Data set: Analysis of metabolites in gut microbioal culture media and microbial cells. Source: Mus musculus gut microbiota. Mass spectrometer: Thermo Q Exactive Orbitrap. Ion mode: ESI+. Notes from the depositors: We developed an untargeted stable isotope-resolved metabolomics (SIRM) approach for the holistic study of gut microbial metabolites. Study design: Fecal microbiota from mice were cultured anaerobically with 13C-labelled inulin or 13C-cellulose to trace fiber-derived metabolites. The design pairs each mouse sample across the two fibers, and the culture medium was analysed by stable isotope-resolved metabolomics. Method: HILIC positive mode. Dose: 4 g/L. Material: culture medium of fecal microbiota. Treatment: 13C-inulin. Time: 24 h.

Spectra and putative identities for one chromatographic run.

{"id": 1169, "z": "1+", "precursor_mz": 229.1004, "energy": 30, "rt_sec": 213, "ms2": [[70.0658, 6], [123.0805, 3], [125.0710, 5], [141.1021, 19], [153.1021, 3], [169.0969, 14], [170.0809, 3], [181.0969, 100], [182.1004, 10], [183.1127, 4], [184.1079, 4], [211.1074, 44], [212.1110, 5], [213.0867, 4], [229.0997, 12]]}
C10H17N2O2S+; most likely C10H16N2O2S as [M+H]+. No structure assigned. Likely class: Carboxylic acids and derivatives.
Structure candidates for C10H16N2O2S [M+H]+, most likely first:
cyclo(methionylpropyl), CSCCC1NC(=O)C2CCCN2C1=O 31%
something else 69%

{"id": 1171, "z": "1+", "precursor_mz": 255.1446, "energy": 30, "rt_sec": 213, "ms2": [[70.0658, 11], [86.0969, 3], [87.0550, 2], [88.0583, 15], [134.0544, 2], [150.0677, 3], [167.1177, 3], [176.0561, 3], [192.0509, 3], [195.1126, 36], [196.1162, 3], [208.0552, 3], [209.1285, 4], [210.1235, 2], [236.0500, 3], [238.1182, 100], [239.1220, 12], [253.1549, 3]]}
C11H19N4O3+; most likely C11H18N4O3 as [M+H]+. No structure assigned.
Structure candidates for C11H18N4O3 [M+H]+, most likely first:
NC(=O)NCCCC1NC(=O)C2CCCN2C1=O (in silico) 22%
something else 78%

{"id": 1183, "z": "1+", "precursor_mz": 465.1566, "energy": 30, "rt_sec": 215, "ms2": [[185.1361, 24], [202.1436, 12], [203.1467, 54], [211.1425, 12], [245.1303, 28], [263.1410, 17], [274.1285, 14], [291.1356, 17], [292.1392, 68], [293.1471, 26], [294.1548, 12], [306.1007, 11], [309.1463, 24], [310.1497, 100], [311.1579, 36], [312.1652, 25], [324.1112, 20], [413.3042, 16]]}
Unknown.

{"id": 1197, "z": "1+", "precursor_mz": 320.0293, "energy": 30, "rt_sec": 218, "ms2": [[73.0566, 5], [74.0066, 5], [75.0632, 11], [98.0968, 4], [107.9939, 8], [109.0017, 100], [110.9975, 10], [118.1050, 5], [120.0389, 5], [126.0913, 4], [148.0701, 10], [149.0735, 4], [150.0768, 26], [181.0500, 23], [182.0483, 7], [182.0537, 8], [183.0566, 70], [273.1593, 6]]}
No confident match or formula.

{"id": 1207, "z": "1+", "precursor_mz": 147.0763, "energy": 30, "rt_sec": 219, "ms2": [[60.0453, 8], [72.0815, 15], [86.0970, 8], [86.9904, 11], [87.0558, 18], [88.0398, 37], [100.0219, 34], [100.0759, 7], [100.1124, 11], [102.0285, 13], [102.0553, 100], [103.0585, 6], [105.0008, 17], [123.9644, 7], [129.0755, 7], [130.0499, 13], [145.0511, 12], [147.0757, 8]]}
Fragments: 102.0553 C4H8NO2+, 88.0398 C3H6NO2+. C5H11N2O3+; most likely C5H10N2O3 as [M+H]+. No structure assigned.
Structure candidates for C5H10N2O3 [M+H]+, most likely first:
Asparagine methyl ester, COC(=O)C(N)CC(N)=O 12%
something else 88%

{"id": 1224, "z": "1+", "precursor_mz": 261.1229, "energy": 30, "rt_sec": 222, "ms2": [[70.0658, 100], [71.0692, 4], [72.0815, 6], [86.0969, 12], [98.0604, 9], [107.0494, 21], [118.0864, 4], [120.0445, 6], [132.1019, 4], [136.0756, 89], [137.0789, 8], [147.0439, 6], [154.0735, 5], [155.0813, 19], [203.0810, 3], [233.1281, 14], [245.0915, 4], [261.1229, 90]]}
Peaks explained: 136.0756 C8H10NO+, 70.0658 C4H8N+. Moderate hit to cyclo(tyrosyl-prolyl), O=C1C(Cc2ccc(O)cc2)N=C(O)C2CCCN12; C14H16N2O3 as [M+H]+. The formula is firmer than the structure.

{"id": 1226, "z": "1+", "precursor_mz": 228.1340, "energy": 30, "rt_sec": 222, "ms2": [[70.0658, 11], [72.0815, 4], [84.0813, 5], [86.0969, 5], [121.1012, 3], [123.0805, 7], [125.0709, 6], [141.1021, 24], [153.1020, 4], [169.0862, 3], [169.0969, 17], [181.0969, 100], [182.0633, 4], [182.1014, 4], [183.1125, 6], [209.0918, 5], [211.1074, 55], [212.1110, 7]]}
C10H18N3O3+; most likely C10H14N2O3 as [M+NH4]+. No structure assigned. Likely class: Carboxylic acids and derivatives.

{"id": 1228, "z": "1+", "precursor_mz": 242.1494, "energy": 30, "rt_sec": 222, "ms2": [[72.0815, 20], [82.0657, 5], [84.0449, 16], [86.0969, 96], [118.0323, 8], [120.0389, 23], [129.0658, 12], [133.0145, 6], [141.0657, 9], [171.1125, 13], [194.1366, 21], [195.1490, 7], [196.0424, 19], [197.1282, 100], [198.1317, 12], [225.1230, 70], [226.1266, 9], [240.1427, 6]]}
Main product ions: 225.1230 C11H17N2O3+, 197.1282 C10H17N2O2+, 171.1125 C8H15N2O2+, 86.0969 C5H12N+, 84.0449 C4H6NO+, 72.0815 C4H10N+. C11H20N3O3+; most likely C11H19N3O3 as [M+H]+. No structure assigned. Likely class: Carboxylic acids and derivatives.
Structure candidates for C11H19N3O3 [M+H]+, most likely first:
CC(C)CC1NC(=O)C(CCC(N)=O)NC1=O 26%
something else 74%

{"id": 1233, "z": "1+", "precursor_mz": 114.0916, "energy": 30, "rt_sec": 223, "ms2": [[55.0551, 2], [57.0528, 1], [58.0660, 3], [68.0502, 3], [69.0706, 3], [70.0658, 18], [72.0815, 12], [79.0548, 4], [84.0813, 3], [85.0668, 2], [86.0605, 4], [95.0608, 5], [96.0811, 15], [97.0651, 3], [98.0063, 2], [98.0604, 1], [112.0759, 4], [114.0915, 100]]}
Main product ions: 96.0811 C6H10N+, 72.0815 C4H10N+, 70.0658 C4H8N+. Composition C6H12NO+; not identified further.

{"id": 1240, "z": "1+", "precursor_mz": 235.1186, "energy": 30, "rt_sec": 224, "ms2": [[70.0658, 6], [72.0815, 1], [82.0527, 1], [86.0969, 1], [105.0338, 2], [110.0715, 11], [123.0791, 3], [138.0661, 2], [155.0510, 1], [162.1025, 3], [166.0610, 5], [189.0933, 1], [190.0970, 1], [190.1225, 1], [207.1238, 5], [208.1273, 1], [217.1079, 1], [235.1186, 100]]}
[M+H]+ of Cyclo(his-pro) (C11H14N4O2); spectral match. O=C1NC(Cc2cnc[nH]2)C(=O)N2CCCC12. Compound class: Organic acids and derivatives > Carboxylic acids and derivatives.

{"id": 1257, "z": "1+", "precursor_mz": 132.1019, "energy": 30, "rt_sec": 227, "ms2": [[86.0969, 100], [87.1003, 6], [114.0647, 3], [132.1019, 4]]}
C6H14NO2+; most likely C6H13NO2 as [M+H]+. No structure assigned. Likely class: Carboxylic acids and derivatives.
Structure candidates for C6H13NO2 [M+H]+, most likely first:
Leucine, CC(C)CC(N)C(=O)O 19%
Isoleucine, CCC(C)C(N)C(=O)O 9%
something else 72%

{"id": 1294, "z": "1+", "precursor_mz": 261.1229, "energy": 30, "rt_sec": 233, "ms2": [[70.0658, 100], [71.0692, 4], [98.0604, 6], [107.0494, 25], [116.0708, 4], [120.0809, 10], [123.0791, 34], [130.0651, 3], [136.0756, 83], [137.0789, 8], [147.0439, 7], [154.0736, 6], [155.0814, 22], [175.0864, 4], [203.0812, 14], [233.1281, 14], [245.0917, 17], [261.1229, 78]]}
Main product ions: 245.0917 C13H13N2O3+, 203.0812 C11H11N2O2+, 155.0814 C7H11N2O2+, 136.0756 C8H10NO+, 107.0494 C7H7O+, 70.0658 C4H8N+. [M+H]+ of C14H16N2O3: cyclo(tyrosyl-prolyl), O=C1NC(Cc2ccc(O)cc2)C(=O)N2CCCC12, or an isomer much like it. Likely class: Carboxylic acids and derivatives.
Structure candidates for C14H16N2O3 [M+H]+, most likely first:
cyclo(tyrosyl-prolyl), O=C1NC(Cc2ccc(O)cc2)C(=O)N2CCCC12 18%
something else 82%

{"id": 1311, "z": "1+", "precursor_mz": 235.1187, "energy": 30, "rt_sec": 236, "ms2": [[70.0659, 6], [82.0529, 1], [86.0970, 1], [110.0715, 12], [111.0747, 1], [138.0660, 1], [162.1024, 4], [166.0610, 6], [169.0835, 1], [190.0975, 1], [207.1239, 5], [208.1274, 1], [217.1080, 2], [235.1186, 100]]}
Neutral losses: H2O (water) to 217.1080, CO (carbon monoxide) to 207.1239. Diagnostic: 110.0715 histidine immonium, 70.0659 pyrrolinium (proline/pyrrolidine immonium). Neutral formula C11H14N4O2 ([M+H]+); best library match Cyclo(his-pro), SMILES O=C1NC(Cc2cnc[nH]2)C(=O)N2CCCC12.

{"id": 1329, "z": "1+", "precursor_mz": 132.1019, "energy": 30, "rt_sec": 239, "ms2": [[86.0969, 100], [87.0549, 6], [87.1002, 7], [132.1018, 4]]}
C6H14NO2+; most likely C6H13NO2 as [M+H]+. No structure assigned. Likely class: Carboxylic acids and derivatives.
Structure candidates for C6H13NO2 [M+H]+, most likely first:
2-(propylamino)propanoic acid, CCCNC(C)C(=O)O 10%
Leucine, CC(C)CC(N)C(=O)O 9%
something else 81%

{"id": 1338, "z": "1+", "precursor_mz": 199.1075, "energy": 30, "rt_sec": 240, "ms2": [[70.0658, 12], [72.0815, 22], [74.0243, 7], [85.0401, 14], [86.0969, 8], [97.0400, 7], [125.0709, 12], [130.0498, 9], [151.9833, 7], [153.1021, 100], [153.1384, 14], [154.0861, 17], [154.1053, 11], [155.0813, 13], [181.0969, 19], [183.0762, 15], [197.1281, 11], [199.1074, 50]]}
C9H15N2O3+; most likely C9H14N2O3 as [M+H]+. No structure assigned.

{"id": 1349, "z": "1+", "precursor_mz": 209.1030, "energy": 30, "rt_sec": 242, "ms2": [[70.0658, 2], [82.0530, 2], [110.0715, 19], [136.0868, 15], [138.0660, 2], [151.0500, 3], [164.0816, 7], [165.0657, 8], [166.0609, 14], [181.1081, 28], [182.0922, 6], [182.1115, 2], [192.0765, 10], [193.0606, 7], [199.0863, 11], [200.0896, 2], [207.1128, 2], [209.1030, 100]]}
Composition C9H13N4O2+; not identified further. Likely class: Carboxylic acids and derivatives.

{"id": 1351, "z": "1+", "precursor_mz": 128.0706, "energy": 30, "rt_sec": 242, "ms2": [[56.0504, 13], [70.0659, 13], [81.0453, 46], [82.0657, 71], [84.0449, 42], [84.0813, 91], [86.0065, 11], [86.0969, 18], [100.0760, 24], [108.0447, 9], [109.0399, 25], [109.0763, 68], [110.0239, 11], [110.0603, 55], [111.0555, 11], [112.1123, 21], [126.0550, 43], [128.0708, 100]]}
Composition C6H10NO2+; not identified further.

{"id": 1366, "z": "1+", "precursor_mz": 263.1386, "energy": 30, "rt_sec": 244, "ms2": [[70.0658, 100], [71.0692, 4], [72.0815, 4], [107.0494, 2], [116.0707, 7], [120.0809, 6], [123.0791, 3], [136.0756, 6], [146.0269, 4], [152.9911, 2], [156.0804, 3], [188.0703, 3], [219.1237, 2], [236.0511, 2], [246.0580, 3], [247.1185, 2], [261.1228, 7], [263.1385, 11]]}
Peaks explained: 136.0756 C8H10NO+, 120.0809 C8H10N+, 116.0707 C5H10NO2+, 72.0815 C4H10N+, 70.0658 C4H8N+. Composition C14H19N2O3+; not identified further. Likely class: Carboxylic acids and derivatives.

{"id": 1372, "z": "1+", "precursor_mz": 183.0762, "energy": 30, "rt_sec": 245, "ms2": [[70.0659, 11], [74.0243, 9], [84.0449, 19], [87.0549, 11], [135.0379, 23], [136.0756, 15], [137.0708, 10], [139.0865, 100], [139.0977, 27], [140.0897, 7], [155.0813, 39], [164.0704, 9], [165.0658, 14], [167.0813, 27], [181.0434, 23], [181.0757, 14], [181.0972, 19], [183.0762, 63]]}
Composition C8H11N2O3+; not identified further.

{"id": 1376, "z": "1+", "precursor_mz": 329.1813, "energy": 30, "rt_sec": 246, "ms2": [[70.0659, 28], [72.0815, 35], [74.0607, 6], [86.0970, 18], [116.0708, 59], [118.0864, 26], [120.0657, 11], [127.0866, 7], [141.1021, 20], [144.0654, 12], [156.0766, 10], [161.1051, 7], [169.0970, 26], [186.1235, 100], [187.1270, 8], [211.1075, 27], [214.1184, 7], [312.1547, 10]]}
Fragment formulas: 186.1235 C8H16N3O2+, 116.0708 C5H10NO2+, 72.0815 C4H10N+. C14H25N4O5+; most likely C14H24N4O5 as [M+H]+. No structure assigned. Likely class: Carboxylic acids and derivatives.
Structure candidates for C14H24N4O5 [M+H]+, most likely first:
Asn-Val-Pro, CC(C)C(NC(=O)C(N)CC(N)=O)C(=O)N1CCCC1C(=O)O 54%
something else 46%

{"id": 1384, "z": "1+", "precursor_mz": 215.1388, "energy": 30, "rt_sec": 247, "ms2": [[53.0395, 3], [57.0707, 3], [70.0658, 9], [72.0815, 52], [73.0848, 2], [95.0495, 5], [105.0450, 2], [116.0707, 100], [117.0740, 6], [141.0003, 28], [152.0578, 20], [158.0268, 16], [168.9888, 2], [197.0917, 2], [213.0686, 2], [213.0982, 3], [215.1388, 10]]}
C10H19N2O3+; most likely C10H18N2O3 as [M+H]+. No structure assigned. Likely class: Carboxylic acids and derivatives.

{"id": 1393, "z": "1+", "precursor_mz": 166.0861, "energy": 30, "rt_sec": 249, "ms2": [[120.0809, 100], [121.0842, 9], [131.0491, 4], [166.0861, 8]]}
Neutral formula C9H11NO2 ([M+H]+); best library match Phenylalanine, SMILES NC(Cc1ccccc1)C(=O)O.

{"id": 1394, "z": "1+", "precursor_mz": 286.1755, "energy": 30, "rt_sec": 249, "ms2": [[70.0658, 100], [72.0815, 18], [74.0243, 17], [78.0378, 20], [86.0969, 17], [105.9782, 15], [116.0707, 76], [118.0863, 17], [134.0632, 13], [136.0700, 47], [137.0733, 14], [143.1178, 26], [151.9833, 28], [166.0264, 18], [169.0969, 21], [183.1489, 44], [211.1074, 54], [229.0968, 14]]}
Main product ions: 211.1074 C10H15N2O3+, 183.1489 C10H19N2O+, 169.0969 C8H13N2O2+, 143.1178 C7H15N2O+, 116.0707 C5H10NO2+, 70.0658 C4H8N+. C13H24N3O4+; most likely C13H23N3O4 as [M+H]+. No structure assigned.

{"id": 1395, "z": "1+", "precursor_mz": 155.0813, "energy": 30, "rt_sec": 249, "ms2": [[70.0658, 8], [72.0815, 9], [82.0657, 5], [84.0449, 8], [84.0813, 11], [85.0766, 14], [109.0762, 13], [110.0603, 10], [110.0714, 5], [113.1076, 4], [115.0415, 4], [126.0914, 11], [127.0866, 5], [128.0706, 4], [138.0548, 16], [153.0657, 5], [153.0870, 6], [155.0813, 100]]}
Main product ions: 138.0548 C7H8NO2+, 85.0766 C4H9N2+. Composition C7H11N2O2+; not identified further.

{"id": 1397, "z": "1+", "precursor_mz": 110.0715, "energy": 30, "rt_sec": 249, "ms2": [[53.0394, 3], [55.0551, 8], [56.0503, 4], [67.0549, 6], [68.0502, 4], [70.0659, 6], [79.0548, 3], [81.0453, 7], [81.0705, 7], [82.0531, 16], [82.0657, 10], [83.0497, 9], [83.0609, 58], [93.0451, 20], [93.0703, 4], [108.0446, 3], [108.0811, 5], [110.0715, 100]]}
Fragment formulas: 93.0451 C5H5N2+, 83.0609 C4H7N2+. Composition C5H8N3+; not identified further. Possibly formed in the source.

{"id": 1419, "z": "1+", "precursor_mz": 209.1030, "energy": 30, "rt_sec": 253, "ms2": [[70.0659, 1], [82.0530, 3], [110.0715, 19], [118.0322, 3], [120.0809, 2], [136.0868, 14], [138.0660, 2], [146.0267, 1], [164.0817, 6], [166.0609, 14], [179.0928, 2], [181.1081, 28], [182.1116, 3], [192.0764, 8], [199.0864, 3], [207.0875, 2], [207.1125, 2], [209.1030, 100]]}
Fragment formulas: 181.1081 C8H13N4O+, 110.0715 C5H8N3+. Composition C9H13N4O2+; not identified further. Likely class: Carboxylic acids and derivatives.

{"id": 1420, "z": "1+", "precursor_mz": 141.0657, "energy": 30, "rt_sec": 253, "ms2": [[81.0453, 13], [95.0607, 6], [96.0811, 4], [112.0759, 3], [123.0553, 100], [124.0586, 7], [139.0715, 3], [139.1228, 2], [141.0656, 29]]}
Composition C6H9N2O2+; not identified further.

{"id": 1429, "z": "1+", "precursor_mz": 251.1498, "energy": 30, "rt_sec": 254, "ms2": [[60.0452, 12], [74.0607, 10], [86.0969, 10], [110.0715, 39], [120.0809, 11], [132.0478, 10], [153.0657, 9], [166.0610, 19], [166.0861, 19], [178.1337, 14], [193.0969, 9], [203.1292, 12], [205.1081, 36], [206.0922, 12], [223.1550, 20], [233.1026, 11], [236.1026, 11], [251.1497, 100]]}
Main product ions: 223.1550 C11H19N4O+, 205.1081 C10H13N4O+, 178.1337 C10H16N3+, 166.0861 C9H12NO2+, 166.0610 C7H8N3O2+, 110.0715 C5H8N3+. Tentative composition C12H19N4O2+. Likely class: Carboxylic acids and derivatives.

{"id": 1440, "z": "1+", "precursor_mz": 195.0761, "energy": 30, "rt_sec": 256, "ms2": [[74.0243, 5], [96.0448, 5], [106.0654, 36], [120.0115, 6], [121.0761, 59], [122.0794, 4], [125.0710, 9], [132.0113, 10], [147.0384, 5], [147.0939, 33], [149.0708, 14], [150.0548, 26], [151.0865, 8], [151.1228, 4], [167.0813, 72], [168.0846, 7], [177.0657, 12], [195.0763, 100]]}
Main product ions: 177.0657 C9H9N2O2+, 167.0813 C8H11N2O2+, 150.0548 C8H8NO2+, 149.0708 C8H9N2O+, 121.0761 C7H9N2+, 106.0654 C7H8N+. Composition C9H11N2O3+; not identified further.
